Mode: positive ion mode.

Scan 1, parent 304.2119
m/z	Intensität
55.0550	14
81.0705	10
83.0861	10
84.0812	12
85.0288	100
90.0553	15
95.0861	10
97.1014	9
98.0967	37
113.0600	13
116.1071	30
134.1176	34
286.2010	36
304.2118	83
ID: Level 3: CAR 8:0;O | C15H29NO5 | [M+H]+. RT 140 s.
Fragment ions: m/z 55.0550 C4H7+; m/z 81.0705 C6H9+; m/z 83.0861 C6H11+; m/z 84.0812 C5H10N+; m/z 85.0288 C4H5O2+; m/z 90.0553 C3H8NO2+; m/z 95.0861 C7H11+; m/z 97.1014 C7H13+; m/z 98.0967 C6H12N+; m/z 113.0600 C6H9O2+; m/z 116.1071 C6H14NO+; m/z 134.1176 C6H16NO2+; m/z 286.2010 C15H28NO4+ (H2O lost); m/z 304.2118 C15H30NO5+ precursor

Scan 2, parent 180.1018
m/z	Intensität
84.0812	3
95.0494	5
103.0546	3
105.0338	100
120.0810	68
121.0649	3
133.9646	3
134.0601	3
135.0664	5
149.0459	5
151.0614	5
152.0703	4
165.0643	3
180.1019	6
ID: C10H14NO2+; most likely C10H13NO2 as [M+H]+. No structure assigned. (p = 0.95). RT 113 s.
Candidates for C10H13NO2 [M+H]+, with the chance of each: Methyl l-phenylalaninate, COC(=O)C(N)Cc1ccccc1 27%; other 73%
Fragment ions: m/z 95.0494 C6H7O+ (C4H7NO lost); m/z 105.0338 C7H5O+ (C3H9NO lost); m/z 120.0810 C8H10N+ (C2H4O2 lost); m/z 180.1019 C10H14NO2+ precursor

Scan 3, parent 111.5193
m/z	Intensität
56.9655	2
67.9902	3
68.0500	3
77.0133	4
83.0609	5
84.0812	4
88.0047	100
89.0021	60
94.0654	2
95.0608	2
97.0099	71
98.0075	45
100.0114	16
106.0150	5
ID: Unknown. RT 95 s.

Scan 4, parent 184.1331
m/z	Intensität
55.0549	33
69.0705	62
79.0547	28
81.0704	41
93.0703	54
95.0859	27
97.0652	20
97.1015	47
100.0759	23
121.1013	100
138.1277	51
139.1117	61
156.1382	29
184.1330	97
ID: The ion is C10H18NO2+. (p = 1.00). RT 141 s.
Fragment ions: m/z 55.0549 C4H7+; m/z 69.0705 C5H9+; m/z 79.0547 C6H7+; m/z 81.0704 C6H9+; m/z 93.0703 C7H9+ (C3H9NO2 lost); m/z 95.0859 C7H11+ (C3H7NO2 lost); m/z 97.0652 C6H9O+ (C4H9NO lost); m/z 97.1015 C7H13+ (C3H5NO2 lost); m/z 100.0759 C5H10NO+ (C5H8O lost); m/z 121.1013 C9H13+ (CH5NO2 lost); m/z 138.1277 C9H16N+ (CH2O2 lost); m/z 139.1117 C9H15O+ (CH3NO lost); m/z 156.1382 C9H18NO+ (CO lost); m/z 184.1330 C10H18NO2+ precursor

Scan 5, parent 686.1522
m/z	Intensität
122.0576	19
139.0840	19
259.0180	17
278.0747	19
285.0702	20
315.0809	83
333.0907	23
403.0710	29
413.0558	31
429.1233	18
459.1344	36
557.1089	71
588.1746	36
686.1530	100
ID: Unassigned. RT 82 s.

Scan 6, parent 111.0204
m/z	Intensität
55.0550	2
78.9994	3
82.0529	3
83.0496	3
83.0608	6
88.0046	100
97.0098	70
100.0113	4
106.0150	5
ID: No confident match or formula. RT 64 s.

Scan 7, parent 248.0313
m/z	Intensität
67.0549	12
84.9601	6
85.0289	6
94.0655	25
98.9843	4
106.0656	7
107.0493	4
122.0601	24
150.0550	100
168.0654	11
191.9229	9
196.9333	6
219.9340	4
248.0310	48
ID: Pyridoxal 5'-phosphate, C8H10NO6P, [M+H]+, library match (level 2). SMILES Cc1ncc(COP(=O)(O)O)c(C=O)c1O. RT 62 s.
Fragment ions: m/z 67.0549 C5H7+; m/z 94.0655 C6H8N+; m/z 106.0656 C7H8N+; m/z 122.0601 C7H8NO+; m/z 150.0550 C8H8NO2+ (*Cc1cnc(C)c(O)c1C=O); m/z 168.0654 C8H10NO3+ (*OCc1cnc(C)c(O)c1C=O); m/z 248.0310 C8H11NO6P+ precursor

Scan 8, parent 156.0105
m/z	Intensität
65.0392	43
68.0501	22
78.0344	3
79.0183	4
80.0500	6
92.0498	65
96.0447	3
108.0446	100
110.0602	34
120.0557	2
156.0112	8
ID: The ion is C6H6NO2S+. (p = 1.00). RT 140 s.
Fragment ions: m/z 65.0392 C5H5+ (CHNO2S lost); m/z 68.0501 C4H6N+ (C2O2S lost); m/z 80.0500 C5H6N+ (CO2S lost); m/z 92.0498 C6H6N+ (O2S lost); m/z 108.0446 C6H6NO+ (OS lost); m/z 156.0112 C6H6NO2S+ precursor

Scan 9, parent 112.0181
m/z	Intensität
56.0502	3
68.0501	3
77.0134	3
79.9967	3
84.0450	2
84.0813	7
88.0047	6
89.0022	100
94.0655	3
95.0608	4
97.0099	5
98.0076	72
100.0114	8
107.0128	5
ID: No annotation. RT 110 s.

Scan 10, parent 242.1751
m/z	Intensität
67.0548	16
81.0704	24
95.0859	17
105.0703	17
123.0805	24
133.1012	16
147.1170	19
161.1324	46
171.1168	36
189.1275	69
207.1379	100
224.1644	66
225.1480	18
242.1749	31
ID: The ion is C13H24NO3+. (p = 0.99). RT 139 s.
Fragment ions: m/z 67.0548 C5H7+; m/z 81.0704 C6H9+; m/z 95.0859 C7H11+; m/z 105.0703 C8H9+; m/z 123.0805 C8H11O+; m/z 133.1012 C10H13+; m/z 147.1170 C11H15+ (C2H9NO3 lost); m/z 161.1324 C12H17+ (CH7NO3 lost); m/z 171.1168 C13H15+ (H9NO3 lost); m/z 189.1275 C13H17O+ (2 H2O + NH3 lost); m/z 207.1379 C13H19O2+ (H2O + NH3 lost); m/z 224.1644 C13H22NO2+ (H2O lost); m/z 225.1480 C13H21O3+ (NH3 lost); m/z 242.1749 C13H24NO3+ precursor

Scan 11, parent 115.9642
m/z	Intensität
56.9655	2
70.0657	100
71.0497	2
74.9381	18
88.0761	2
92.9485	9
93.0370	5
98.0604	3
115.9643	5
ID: No annotation. RT 108 s.

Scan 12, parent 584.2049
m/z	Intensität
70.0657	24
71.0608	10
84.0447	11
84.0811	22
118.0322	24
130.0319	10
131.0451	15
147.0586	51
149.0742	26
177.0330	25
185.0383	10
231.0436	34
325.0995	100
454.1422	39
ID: C21H38N5O10S2+; most likely C21H37N5O10S2 as [M+H]+. No structure assigned. (p = 0.94). RT 119 s.
Candidates for C21H37N5O10S2 [M+H]+, with the chance of each: CC(C)(CO)C(O)C(=O)NCCC(=O)NCCSSCC(NC(=O)CCC(N)C(=O)O)C(=O)NCC(=O)O (in silico) 23%; other 77%
Fragment ions: m/z 70.0657 C4H8N+; m/z 71.0608 C3H7N2+; m/z 84.0447 C4H6NO+; m/z 84.0811 C5H10N+; m/z 118.0322 C4H8NOS+; m/z 130.0319 C5H8NOS+; m/z 131.0451 C4H7N2O3+; m/z 147.0586 C5H11N2OS+; m/z 149.0742 C5H13N2OS+

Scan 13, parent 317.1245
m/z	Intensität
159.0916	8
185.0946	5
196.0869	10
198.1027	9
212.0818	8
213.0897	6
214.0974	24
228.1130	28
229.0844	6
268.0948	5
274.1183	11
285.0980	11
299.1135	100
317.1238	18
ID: C15H17N4O4+; most likely C15H16N4O4 as [M+H]+. No structure assigned. Class: Pteridines and derivatives. (p = 0.95). RT 139 s.
Fragment ions: m/z 159.0916 C10H11N2+; m/z 196.0869 C12H10N3+; m/z 198.1027 C12H12N3+; m/z 212.0818 C12H10N3O+; m/z 214.0974 C12H12N3O+; m/z 228.1130 C13H14N3O+ (C2H3NO3 lost); m/z 274.1183 C14H16N3O3+ (HNCO lost); m/z 285.0980 C14H13N4O3+ (CH4O lost); m/z 299.1135 C15H15N4O3+ (H2O lost); m/z 317.1238 C15H17N4O4+ precursor

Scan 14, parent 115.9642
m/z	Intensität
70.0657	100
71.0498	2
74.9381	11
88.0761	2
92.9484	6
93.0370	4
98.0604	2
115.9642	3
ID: No annotation. RT 72 s.

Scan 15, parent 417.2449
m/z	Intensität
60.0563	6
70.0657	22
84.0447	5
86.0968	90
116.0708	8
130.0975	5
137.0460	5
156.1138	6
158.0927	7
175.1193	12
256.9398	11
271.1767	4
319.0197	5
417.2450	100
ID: C17H33N6O6+; most likely C17H32N6O6 as [M+H]+. No structure assigned. (p = 0.97). RT 49 s.
Fragment ions: m/z 70.0657 C4H8N+; m/z 84.0447 C4H6NO+; m/z 86.0968 C5H12N+; m/z 116.0708 C5H10NO2+; m/z 130.0975 C5H12N3O+; m/z 137.0460 C5H5N4O+; m/z 156.1138 C7H14N3O+; m/z 158.0927 C6H12N3O2+; m/z 175.1193 C6H15N4O2+; m/z 271.1767 C12H23N4O3+; m/z 417.2450 C17H33N6O6+ precursor

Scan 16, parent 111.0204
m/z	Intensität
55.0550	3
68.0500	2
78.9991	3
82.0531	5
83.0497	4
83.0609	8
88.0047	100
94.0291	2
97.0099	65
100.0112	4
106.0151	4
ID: No confident match or formula. RT 53 s.

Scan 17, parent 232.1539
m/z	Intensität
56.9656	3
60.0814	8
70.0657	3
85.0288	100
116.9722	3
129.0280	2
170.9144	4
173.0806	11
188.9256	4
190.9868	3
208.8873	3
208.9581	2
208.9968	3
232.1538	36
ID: acylcarnitine; CAR 4:0; C11H21NO4; [M+H]+. RT 55 s.
Fragment ions: m/z 60.0814 C3H10N+; m/z 85.0288 C4H5O2+; m/z 173.0806 C8H13O4+ (C3H9N lost); m/z 232.1538 C11H22NO4+ precursor

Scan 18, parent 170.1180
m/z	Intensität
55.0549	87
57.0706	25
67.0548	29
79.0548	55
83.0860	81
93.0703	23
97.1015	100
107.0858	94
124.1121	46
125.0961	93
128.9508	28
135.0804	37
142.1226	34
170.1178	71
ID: The ion is C9H16NO2+. (p = 1.00). RT 135 s.
Fragment ions: m/z 55.0549 C4H7+; m/z 57.0706 C4H9+; m/z 67.0548 C5H7+; m/z 79.0548 C6H7+ (C3H9NO2 lost); m/z 83.0860 C6H11+ (C3H5NO2 lost); m/z 93.0703 C7H9+ (C2H7NO2 lost); m/z 97.1015 C7H13+ (C2H3NO2 lost); m/z 107.0858 C8H11+ (CH5NO2 lost); m/z 124.1121 C8H14N+ (CH2O2 lost); m/z 125.0961 C8H13O+ (CH3NO lost); m/z 135.0804 C9H11O+ (H2O + NH3 lost); m/z 142.1226 C8H16NO+ (CO lost); m/z 170.1178 C9H16NO2+ precursor

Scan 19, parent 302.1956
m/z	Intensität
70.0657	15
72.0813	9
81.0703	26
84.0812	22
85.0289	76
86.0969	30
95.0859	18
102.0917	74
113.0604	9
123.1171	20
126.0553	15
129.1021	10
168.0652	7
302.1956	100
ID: Level 3: CAR 8:1;O | C15H27NO5 | [M+H]+. Only the carbons, unsaturation and extra oxygens of the chain are known. RT 68 s.
Fragment ions: m/z 70.0657 C4H8N+; m/z 72.0813 C4H10N+; m/z 81.0703 C6H9+; m/z 84.0812 C5H10N+; m/z 85.0289 C4H5O2+; m/z 86.0969 C5H12N+; m/z 95.0859 C7H11+; m/z 102.0917 C5H12NO+; m/z 113.0604 C6H9O2+; m/z 123.1171 C9H15+; m/z 126.0553 C6H8NO2+; m/z 302.1956 C15H28NO5+ precursor

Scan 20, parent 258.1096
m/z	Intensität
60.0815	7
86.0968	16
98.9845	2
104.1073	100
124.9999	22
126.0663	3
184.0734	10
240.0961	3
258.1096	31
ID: Unknown. RT 53 s.

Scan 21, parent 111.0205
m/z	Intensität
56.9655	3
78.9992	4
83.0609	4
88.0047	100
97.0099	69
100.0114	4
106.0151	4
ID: No confident match or formula. RT 75 s.

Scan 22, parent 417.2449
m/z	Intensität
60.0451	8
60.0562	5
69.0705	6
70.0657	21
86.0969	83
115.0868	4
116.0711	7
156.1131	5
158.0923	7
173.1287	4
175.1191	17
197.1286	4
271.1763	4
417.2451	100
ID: C17H33N6O6+; most likely C17H32N6O6 as [M+H]+. No structure assigned. (p = 1.00). RT 70 s.
Fragment ions: m/z 60.0451 C2H6NO+; m/z 69.0705 C5H9+; m/z 70.0657 C4H8N+; m/z 86.0969 C5H12N+; m/z 115.0868 C5H11N2O+; m/z 116.0711 C5H10NO2+; m/z 156.1131 C7H14N3O+; m/z 158.0923 C6H12N3O2+; m/z 173.1287 C8H17N2O2+; m/z 175.1191 C6H15N4O2+; m/z 197.1286 C10H17N2O2+; m/z 271.1763 C12H23N4O3+; m/z 417.2451 C17H33N6O6+ precursor

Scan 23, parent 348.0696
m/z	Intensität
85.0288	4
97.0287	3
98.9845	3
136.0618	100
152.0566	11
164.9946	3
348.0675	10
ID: Neutral formula C10H14N5O7P ([M+H]+); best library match 3'-AMP, SMILES Nc1ncnc2c1ncn2C1OC(CO)C(OP(=O)(O)O)C1O. Alternative with the same formula: adenosine 5'-monophosphate (Nc1ncnc2c1ncn2C1OC(COP(=O)(O)O)C(O)C1O). RT 64 s.
Fragment ions: m/z 85.0288 C4H5O2+; m/z 97.0287 C5H5O2+; m/z 98.9845 H4O4P+; m/z 136.0618 C5H6N5+; m/z 164.9946 C4H6O5P+; m/z 348.0675 C10H15N5O7P+ precursor

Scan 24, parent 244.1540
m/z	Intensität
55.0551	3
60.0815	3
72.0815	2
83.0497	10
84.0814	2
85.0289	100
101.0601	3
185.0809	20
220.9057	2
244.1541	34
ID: [M]+ of CAR 5:1, C12H22NO4; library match, given at the level the spectrum supports. The chain is known only by its carbons and double bonds. RT 75 s.
Fragment ions: m/z 55.0551 C4H7+; m/z 60.0815 C3H10N+; m/z 83.0497 C5H7O+; m/z 84.0814 C5H10N+; m/z 85.0289 C4H5O2+; m/z 101.0601 C5H9O2+; m/z 185.0809 C9H13O4+ (C3H9N lost); m/z 244.1541 C12H22NO4+ precursor

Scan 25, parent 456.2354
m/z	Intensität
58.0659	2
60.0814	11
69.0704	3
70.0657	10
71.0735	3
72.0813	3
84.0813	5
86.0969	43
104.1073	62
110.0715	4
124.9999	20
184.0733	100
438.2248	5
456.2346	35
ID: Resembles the [M+H]+ spectrum of LPC 10:0 (m/z 412.2459); the precursor differs by +CO2. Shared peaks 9, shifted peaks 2. That gives C19H38NO9P ([M+H]+). Most simply a carboxyl group added, position undetermined. The formula is firmer than the structure. RT 142 s.
Fragment ions: m/z 58.0659 C3H8N+; m/z 60.0814 C3H10N+; m/z 70.0657 C4H8N+; m/z 72.0813 C4H10N+; m/z 84.0813 C5H10N+; m/z 86.0969 C5H12N+; m/z 104.1073 C5H14NO+; m/z 124.9999 C2H6O4P+; m/z 184.0733 C5H15NO4P+; m/z 438.2248 C19H37NO8P+ (H2O lost); m/z 456.2346 C19H39NO9P+ precursor

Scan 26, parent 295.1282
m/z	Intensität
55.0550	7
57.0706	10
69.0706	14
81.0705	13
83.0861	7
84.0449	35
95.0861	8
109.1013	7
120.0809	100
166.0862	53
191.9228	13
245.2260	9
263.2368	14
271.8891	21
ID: Glutamylphenylalanine, NC(CCC(=O)NC(Cc1ccccc1)C(=O)O)C(=O)O; C14H18N2O5, [M+H]+. No standard was run. (p = 1.00). RT 103 s.
Candidates for C14H18N2O5 [M+H]+, with the chance of each: Glutamylphenylalanine, NC(CCC(=O)NC(Cc1ccccc1)C(=O)O)C(=O)O 100%; other 0%
Fragment ions: m/z 55.0550 C4H7+; m/z 57.0706 C4H9+; m/z 69.0706 C5H9+; m/z 81.0705 C6H9+; m/z 83.0861 C6H11+; m/z 84.0449 C4H6NO+; m/z 95.0861 C7H11+; m/z 109.1013 C8H13+; m/z 120.0809 C8H10N+ phenylalanine immonium; m/z 166.0862 C9H12NO2+ (*NC(Cc1ccccc1)C(=O)O)

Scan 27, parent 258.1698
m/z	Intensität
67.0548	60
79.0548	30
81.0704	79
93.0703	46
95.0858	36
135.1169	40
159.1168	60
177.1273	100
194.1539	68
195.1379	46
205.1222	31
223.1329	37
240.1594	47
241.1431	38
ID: The ion is C13H24NO4+. (p = 0.97). RT 140 s.
Fragment ions: m/z 67.0548 C5H7+; m/z 79.0548 C6H7+; m/z 81.0704 C6H9+; m/z 93.0703 C7H9+; m/z 95.0858 C7H11+; m/z 135.1169 C10H15+; m/z 159.1168 C12H15+ (CH9NO4 lost); m/z 177.1273 C12H17O+ (CH7NO3 lost); m/z 194.1539 C12H20NO+ (CH2O2 + H2O lost); m/z 195.1379 C12H19O2+ (CH5NO2 lost); m/z 205.1222 C13H17O2+ (2 H2O + NH3 lost); m/z 223.1329 C13H19O3+ (H2O + NH3 lost); m/z 240.1594 C13H22NO3+ (H2O lost); m/z 241.1431 C13H21O4+ (NH3 lost)

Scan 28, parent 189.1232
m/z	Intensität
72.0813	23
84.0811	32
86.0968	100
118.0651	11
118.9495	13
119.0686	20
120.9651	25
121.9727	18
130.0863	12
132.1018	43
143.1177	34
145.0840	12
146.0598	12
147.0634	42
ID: C8H17N2O3+; most likely C8H16N2O3 as [M+H]+. No structure assigned. (p = 0.93). RT 47 s.
Candidates for C8H16N2O3 [M+H]+, with the chance of each: Gly-Ile, CCC(C)C(NC(=O)CN)C(=O)O 18%; Gly-Leu, CC(C)CC(NC(=O)CN)C(=O)O 6%; other 76%
Fragment ions: m/z 72.0813 C4H10N+; m/z 84.0811 C5H10N+; m/z 86.0968 C5H12N+; m/z 118.0651 C8H8N+ (H9NO3 lost); m/z 130.0863 C6H12NO2+ (C2H5NO lost); m/z 132.1018 C6H14NO2+ (C2H3NO lost); m/z 143.1177 C7H15N2O+ (CH2O2 lost)

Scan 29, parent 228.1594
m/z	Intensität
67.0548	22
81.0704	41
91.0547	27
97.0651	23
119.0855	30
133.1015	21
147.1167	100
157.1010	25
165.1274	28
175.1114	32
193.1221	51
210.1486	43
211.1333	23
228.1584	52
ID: Not annotated. RT 138 s.

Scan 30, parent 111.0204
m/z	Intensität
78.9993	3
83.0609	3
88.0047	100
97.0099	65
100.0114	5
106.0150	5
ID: Unassigned. RT 87 s.

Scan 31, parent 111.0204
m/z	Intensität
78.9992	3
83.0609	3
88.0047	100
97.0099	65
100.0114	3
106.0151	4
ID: Unassigned. RT 109 s.

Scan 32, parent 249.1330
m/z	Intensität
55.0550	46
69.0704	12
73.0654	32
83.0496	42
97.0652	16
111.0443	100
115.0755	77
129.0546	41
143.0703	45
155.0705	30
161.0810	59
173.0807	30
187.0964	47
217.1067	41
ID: C11H21O6+; most likely C11H20O6 as [M+H]+. No structure assigned. (p = 0.95). RT 142 s.
Candidates for C11H20O6 [M+H]+, with the chance of each: 6-O-[2-(2-hydroxyethoxy)ethyl] 1-O-methyl hexanedioate, COC(=O)CCCCC(=O)OCCOCCO (in silico) 13%; O=C(O)CCCCCC(=O)OCCOCCO (in silico) 4%; other 83%
Fragment ions: m/z 55.0550 C4H7+; m/z 69.0704 C5H9+; m/z 73.0654 C4H9O+; m/z 83.0496 C5H7O+; m/z 97.0652 C6H9O+; m/z 111.0443 C6H7O2+; m/z 115.0755 C6H11O2+; m/z 129.0546 C6H9O3+; m/z 143.0703 C7H11O3+; m/z 155.0705 C8H11O3+ (C3H10O3 lost); m/z 161.0810 C7H13O4+ (C4H8O2 lost); m/z 173.0807 C8H13O4+ (C3H8O2 lost); m/z 187.0964 C9H15O4+ (C2H6O2 lost); m/z 217.1067 C10H17O5+ (CH4O lost)

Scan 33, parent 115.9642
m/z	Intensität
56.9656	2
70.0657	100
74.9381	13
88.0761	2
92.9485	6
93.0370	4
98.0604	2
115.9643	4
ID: Not annotated. RT 85 s.

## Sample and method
Source: Golden Syrian hamster
MS platform: Q Exactive Plus
Preparation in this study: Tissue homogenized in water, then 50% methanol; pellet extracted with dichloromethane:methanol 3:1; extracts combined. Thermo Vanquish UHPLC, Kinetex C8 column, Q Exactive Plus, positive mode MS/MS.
Material: liver
Method: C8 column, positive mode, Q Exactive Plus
Health: infected with Leishmania donovani
Treatment: no antibiotics
Project: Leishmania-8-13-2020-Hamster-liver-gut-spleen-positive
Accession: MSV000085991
